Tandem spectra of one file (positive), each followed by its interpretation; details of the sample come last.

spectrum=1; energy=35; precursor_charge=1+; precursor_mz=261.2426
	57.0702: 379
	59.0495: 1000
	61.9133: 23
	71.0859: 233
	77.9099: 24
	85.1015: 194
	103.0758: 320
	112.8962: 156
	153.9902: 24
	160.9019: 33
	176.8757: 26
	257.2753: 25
Likely formula C15H32O3 ([M+H]+, ion C15H33O3+). Estimated probability 0.97. It comes off at 879 s.
Annotated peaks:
  57.0702 C4H9+
  59.0495 C3H7O+
  71.0859 C5H11+
  85.1015 C6H13+
  103.0758 C5H11O2+
Chance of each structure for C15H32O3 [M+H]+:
  1-[2-(2-methoxyethoxy)ethoxy]decane, CCCCCCCCCCOCCOCCOC 45%
  something else 55%

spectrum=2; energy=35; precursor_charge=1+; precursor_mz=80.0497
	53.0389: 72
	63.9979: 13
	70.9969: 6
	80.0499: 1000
Composition C5H6N+; not identified further. Possibly formed in the source. Estimated probability 0.92. It comes off at 879 s.
Annotated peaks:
  53.0389 C4H5+ (HCN lost)
  80.0499 C5H6N+ (precursor)

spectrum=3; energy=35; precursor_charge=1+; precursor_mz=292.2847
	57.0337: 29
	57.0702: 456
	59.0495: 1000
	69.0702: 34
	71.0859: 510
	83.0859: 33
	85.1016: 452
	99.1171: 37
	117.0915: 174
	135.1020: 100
Likely formula C16H34O3 ([M+NH4]+, ion C16H38NO3+). Estimated probability 0.95. It comes off at 879 s.
Annotated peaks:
  57.0702 C4H9+
  59.0495 C3H7O+
  71.0859 C5H11+
  85.1016 C6H13+
  117.0915 C6H13O2+
  135.1020 C6H15O3+

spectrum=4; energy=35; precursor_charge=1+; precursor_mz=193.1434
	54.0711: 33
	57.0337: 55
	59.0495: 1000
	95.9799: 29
Composition C9H21O4+; not identified further. Estimated probability 0.97. It comes off at 879 s.
Annotated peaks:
  57.0337 C3H5O+
  59.0495 C3H7O+
Chance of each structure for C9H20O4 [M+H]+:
  2-[2-(2-hydroxypropoxy)propoxy]propan-1-ol, CC(O)COC(C)COC(C)CO 30%
  2-[2-(3-hydroxypropoxy)propoxy]propan-1-ol, CC(CO)OCC(C)OCCCO 6%
  CC(CO)OCCCOCCCO (in silico) 3%
  something else 61%

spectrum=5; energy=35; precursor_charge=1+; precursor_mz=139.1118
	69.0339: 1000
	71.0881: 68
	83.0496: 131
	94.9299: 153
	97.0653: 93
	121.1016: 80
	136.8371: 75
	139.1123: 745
Composition C9H15O+; not identified further. Estimated probability 0.99. It comes off at 880 s.
Annotated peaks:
  69.0339 C4H5O+ (C5H10 lost)
  83.0496 C5H7O+ (C4H8 lost)
  97.0653 C6H9O+ (C3H6 lost)
  121.1016 C9H13+ (H2O lost)
  139.1123 C9H15O+ (precursor)

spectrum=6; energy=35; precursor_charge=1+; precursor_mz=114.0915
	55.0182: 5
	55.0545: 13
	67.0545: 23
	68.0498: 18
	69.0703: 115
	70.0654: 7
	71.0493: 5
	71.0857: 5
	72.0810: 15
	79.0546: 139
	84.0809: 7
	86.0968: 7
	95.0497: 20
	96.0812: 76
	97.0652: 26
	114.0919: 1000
Composition C6H12NO+; not identified further. Estimated probability 1.00. It comes off at 882 s.
Annotated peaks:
  55.0545 C4H7+ (C2H5NO lost)
  67.0545 C5H7+ (CH5NO lost)
  68.0498 C4H6N+ (C2H6O lost)
  69.0703 C5H9+ (CH3NO lost)
  70.0654 C4H8N+ (C2H4O lost)
  72.0810 C4H10N+ (C2H2O lost)
  79.0546 C6H7+ (H2O + NH3 lost)
  84.0809 C5H10N+ (CH2O lost)
  86.0968 C5H12N+ (CO lost)
  96.0812 C6H10N+ (H2O lost)
  97.0652 C6H9O+ (NH3 lost)
  114.0919 C6H12NO+ (precursor)

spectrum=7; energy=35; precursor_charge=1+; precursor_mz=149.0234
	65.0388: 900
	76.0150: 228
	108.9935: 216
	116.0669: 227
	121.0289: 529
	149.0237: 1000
Composition C8H5O3+; not identified further. Estimated probability 1.00. It comes off at 883 s.
Annotated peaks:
  65.0388 C5H5+ (C3O3 lost)
  121.0289 C7H5O2+ (CO lost)
  149.0237 C8H5O3+ (precursor)

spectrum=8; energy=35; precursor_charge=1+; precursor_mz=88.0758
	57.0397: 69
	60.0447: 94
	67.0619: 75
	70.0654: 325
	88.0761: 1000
Likely formula C4H9NO ([M+H]+, ion C4H10NO+). Estimated probability 0.92. It comes off at 883 s.
Annotated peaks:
  60.0447 C2H6NO+ (C2H4 lost)
  70.0654 C4H8N+ (H2O lost)
  88.0761 C4H10NO+ (precursor)
Chance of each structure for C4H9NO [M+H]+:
  2-(1-Aziridinyl)ethanol, OCCN1CC1 28%
  2-aminobut-3-en-2-ol, C=CC(C)(N)O 6%
  something else 66%

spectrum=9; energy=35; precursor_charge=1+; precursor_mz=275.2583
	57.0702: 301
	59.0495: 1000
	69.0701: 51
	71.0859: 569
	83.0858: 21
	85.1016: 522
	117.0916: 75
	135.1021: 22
Likely formula C16H34O3 ([M+H]+, ion C16H35O3+). Estimated probability 0.99. It comes off at 884 s.
Annotated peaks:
  57.0702 C4H9+
  59.0495 C3H7O+
  69.0701 C5H9+
  71.0859 C5H11+
  85.1016 C6H13+
  117.0916 C6H13O2+
Chance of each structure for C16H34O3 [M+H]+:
  1-(1-decoxypropan-2-yloxy)propan-2-ol, CCCCCCCCCCOCC(C)OCC(C)O 11%
  CC(C)CCCC(C)CCOCC(C)OCC(C)O (in silico) 8%
  something else 81%

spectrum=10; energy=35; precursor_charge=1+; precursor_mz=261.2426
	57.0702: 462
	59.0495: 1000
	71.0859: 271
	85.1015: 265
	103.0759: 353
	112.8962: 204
Likely formula C15H32O3 ([M+H]+, ion C15H33O3+). Estimated probability 0.97. It comes off at 884 s.
Annotated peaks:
  57.0702 C4H9+
  59.0495 C3H7O+
  71.0859 C5H11+
  85.1015 C6H13+
  103.0759 C5H11O2+
Chance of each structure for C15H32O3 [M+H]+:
  1-[2-(2-methoxyethoxy)ethoxy]decane, CCCCCCCCCCOCCOCCOC 45%
  something else 55%

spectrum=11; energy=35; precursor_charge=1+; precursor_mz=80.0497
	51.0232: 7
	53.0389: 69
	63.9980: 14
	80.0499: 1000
Composition C5H6N+; not identified further. Estimated probability 1.00. It comes off at 884 s.
Annotated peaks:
  51.0232 C4H3+ (CH3N lost)
  53.0389 C4H5+ (HCN lost)
  80.0499 C5H6N+ (precursor)

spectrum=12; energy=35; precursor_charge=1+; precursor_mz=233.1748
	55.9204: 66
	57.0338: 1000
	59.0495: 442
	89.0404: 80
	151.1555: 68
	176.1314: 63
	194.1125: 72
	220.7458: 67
Composition C12H25O4+; not identified further. Estimated probability 0.91. It comes off at 884 s.
Annotated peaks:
  57.0338 C3H5O+
  59.0495 C3H7O+
Chance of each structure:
  Tetrapropylene glycol, CC(O)COC(C)COC(C)COC(C)CO as [M+H-H2O]+ 4%
  3-[3-(3-prop-2-enoxypropoxy)propoxy]propan-1-ol, C=CCOCCCOCCCOCCCO as [M+H]+ 3%
  CC=COC(C)COCC(C)OCC(C)O as [M+H]+ (in silico) 3%
  something else 90%

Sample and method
Source: Vibrio cholerae
Instrument: Thermo Fusion Orbitrap
Study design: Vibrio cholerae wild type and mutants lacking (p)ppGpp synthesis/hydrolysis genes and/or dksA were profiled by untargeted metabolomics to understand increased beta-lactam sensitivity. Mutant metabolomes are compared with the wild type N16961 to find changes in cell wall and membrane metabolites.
Sample: method: hilic pos; strain: N16961 background; genotype: wild type; material: bacterial cells; sample source: Bacterial origin
Project: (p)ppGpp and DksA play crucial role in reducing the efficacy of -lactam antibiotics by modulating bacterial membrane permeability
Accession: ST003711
